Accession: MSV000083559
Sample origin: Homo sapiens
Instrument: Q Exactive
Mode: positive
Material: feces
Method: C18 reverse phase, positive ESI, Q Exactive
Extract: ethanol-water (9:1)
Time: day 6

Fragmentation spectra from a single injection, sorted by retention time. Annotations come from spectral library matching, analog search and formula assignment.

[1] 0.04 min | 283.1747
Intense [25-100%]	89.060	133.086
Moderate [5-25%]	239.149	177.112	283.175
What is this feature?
[M+H]+, C12H26O7, OCCOCCOCCOCCOCCOCCO, Hexaethylene glycol [level 2] Regioisomers cannot be ruled out by MS2. Class: Organic oxygen compounds > Organooxygen compounds.
Peak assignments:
89.060 = C4H9O2+ (piece *CCOCCO)
177.112 = C8H17O4+ (piece *CCOCCOCCOCCO)
239.149 = C10H23O6+ (C2H4O lost)
283.175 = precursor

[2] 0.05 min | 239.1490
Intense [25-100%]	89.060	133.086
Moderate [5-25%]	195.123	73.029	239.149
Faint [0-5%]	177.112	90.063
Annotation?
Ion formula C10H23O6+; adduct and structure open. Likely class: Organooxygen compounds. Possibly formed in the source. (p = 1.00).
Peak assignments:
73.029 = C3H5O2+ (C7H18O4 lost)
89.060 = C4H9O2+ (C6H14O4 lost)
177.112 = C8H17O4+ (C2H6O2 lost)
195.123 = C8H19O5+ (C2H4O lost)
239.149 = precursor

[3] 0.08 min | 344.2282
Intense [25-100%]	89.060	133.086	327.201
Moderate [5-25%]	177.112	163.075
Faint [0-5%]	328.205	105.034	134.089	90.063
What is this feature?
C14H30O8, seen as [M+NH4]+; assigned to heptaethylene glycol, OCCOCCOCCOCCOCCOCCOCCO. Likely class: Organooxygen compounds. (p = 0.96).
Peak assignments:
89.060 = C4H9O2+ (piece *CCOCCO)
105.034 = C7H5O+
163.075 = C10H11O2+ (C4H23NO6 lost)
177.112 = C8H17O4+ (piece *CCOCCOCCOCCO)
327.201 = C14H31O8+ (NH3 lost)
Chance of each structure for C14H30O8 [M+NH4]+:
heptaethylene glycol, OCCOCCOCCOCCOCCOCCOCCO (96%)
other (4%)

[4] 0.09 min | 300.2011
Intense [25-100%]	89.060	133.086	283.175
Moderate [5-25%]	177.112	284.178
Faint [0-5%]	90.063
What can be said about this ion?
C12H26O7, seen as [M+NH4]+; assigned to Hexaethylene glycol, OCCOCCOCCOCCOCCOCCO. Likely class: Organooxygen compounds. (p = 0.94).
Peak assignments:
89.060 = C4H9O2+ (piece *CCOCCO)
283.175 = C12H27O7+ (NH3 lost)
Chance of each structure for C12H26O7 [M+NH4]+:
Hexaethylene glycol, OCCOCCOCCOCCOCCOCCO (94%)
other (6%)

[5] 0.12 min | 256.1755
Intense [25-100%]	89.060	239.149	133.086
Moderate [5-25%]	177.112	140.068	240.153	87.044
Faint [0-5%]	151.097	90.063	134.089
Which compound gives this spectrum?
C10H22O6, seen as [M+NH4]+; assigned to pentaethylene glycol, OCCOCCOCCOCCOCCO. Likely class: Organooxygen compounds. (p = 0.90).
Peak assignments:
87.044 = C4H7O2+ (C6H19NO4 lost)
89.060 = C4H9O2+ (piece *CCOCCO)
151.097 = C6H15O4+ (piece *OCCOCCOCCO)
177.112 = C8H17O4+ (piece *CCOCCOCCOCCO)
239.149 = C10H23O6+ (NH3 lost)
Chance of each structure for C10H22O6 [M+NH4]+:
pentaethylene glycol, OCCOCCOCCOCCOCCO (90%)
other (10%)

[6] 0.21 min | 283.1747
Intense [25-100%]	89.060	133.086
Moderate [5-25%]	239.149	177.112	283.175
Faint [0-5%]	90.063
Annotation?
C12H26O7, seen as [M+H]+. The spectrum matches Hexaethylene glycol, C(COCCOCCOCCOCCO)OCCO (MSI level 2).
Peak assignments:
89.060 = C4H9O2+ (piece *CCOCCO)
177.112 = C8H17O4+ (piece *CCOCCOCCOCCO)
239.149 = C10H23O6+ (C2H4O lost)
283.175 = precursor

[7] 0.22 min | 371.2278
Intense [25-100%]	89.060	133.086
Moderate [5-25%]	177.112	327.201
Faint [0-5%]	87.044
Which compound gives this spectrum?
C16H34O9, seen as [M+H]+; assigned to Octaethylene glycol, OCCOCCOCCOCCOCCOCCOCCOCCO. Likely class: Organooxygen compounds. (p = 0.92).
Peak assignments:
87.044 = C4H7O2+
89.060 = C4H9O2+ (piece *CCOCCO)
177.112 = C8H17O4+ (piece *CCOCCOCCOCCO)
327.201 = C14H31O8+ (C2H4O lost)
Chance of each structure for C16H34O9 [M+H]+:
Octaethylene glycol, OCCOCCOCCOCCOCCOCCOCCOCCO (92%)
other (8%)

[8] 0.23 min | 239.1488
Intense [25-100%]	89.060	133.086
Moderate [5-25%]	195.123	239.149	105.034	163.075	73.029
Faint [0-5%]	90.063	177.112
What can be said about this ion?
Ion formula C10H23O6+; adduct and structure open. Likely class: Organooxygen compounds. Possibly formed in the source. (p = 1.00).
Peak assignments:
73.029 = C3H5O2+ (C7H18O4 lost)
89.060 = C4H9O2+ (C6H14O4 lost)
105.034 = C7H5O+ (C3H18O5 lost)
177.112 = C8H17O4+ (C2H6O2 lost)
195.123 = C8H19O5+ (C2H4O lost)
239.149 = precursor

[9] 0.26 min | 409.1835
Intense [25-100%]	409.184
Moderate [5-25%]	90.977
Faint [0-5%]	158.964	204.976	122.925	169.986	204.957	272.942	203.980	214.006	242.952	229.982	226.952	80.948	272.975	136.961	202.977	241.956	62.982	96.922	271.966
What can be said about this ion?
No confident match or formula.

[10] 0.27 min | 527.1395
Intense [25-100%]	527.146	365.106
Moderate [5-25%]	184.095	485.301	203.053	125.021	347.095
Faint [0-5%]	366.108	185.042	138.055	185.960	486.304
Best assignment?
Unknown.

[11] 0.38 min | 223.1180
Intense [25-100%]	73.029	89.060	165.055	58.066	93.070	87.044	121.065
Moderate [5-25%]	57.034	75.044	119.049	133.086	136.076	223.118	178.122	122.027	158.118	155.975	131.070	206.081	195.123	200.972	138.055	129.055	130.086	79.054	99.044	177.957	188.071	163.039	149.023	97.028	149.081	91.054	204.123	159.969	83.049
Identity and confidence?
Likely formula C9H18O6 ([M+H]+, ion C9H19O6+). (p = 0.94).
Peak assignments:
57.034 = C3H5O+ (C6H14O5 lost)
73.029 = C3H5O2+ (C6H14O4 lost)
75.044 = C3H7O2+ (C6H12O4 lost)
79.054 = C6H7+ (C3H12O6 lost)
83.049 = C5H7O+ (C4H12O5 lost)
87.044 = C4H7O2+ (C5H12O4 lost)
89.060 = C4H9O2+ (C5H10O4 lost)
91.054 = C7H7+ (C2H12O6 lost)
93.070 = C7H9+ (C2H10O6 lost)
97.028 = C5H5O2+ (C4H14O4 lost)
99.044 = C5H7O2+ (C4H12O4 lost)
119.049 = C8H7O+ (CH12O5 lost)
121.065 = C8H9O+ (CH10O5 lost)
129.055 = C6H9O3+ (C3H10O3 lost)
131.070 = C6H11O3+ (C3H8O3 lost)
149.081 = C6H13O4+ (C3H6O2 lost)
195.123 = C8H19O5+ (CO lost)
223.118 = precursor
Chance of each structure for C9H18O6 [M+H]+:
2-[2-[2-(2-hydroxyethoxy)ethoxy]ethoxy]ethyl formate, O=COCCOCCOCCOCCO (52%)
other (48%)

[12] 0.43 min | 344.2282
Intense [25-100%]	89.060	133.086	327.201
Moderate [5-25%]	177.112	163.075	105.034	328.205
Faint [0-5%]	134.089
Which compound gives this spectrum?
C14H30O8, seen as [M+NH4]+; assigned to heptaethylene glycol, OCCOCCOCCOCCOCCOCCOCCO. Likely class: Organooxygen compounds. (p = 0.96).
Peak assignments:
89.060 = C4H9O2+ (piece *CCOCCO)
105.034 = C7H5O+
163.075 = C10H11O2+ (C4H23NO6 lost)
177.112 = C8H17O4+ (piece *CCOCCOCCOCCO)
327.201 = C14H31O8+ (NH3 lost)
Chance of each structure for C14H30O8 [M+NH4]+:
heptaethylene glycol, OCCOCCOCCOCCOCCOCCOCCO (96%)
other (4%)
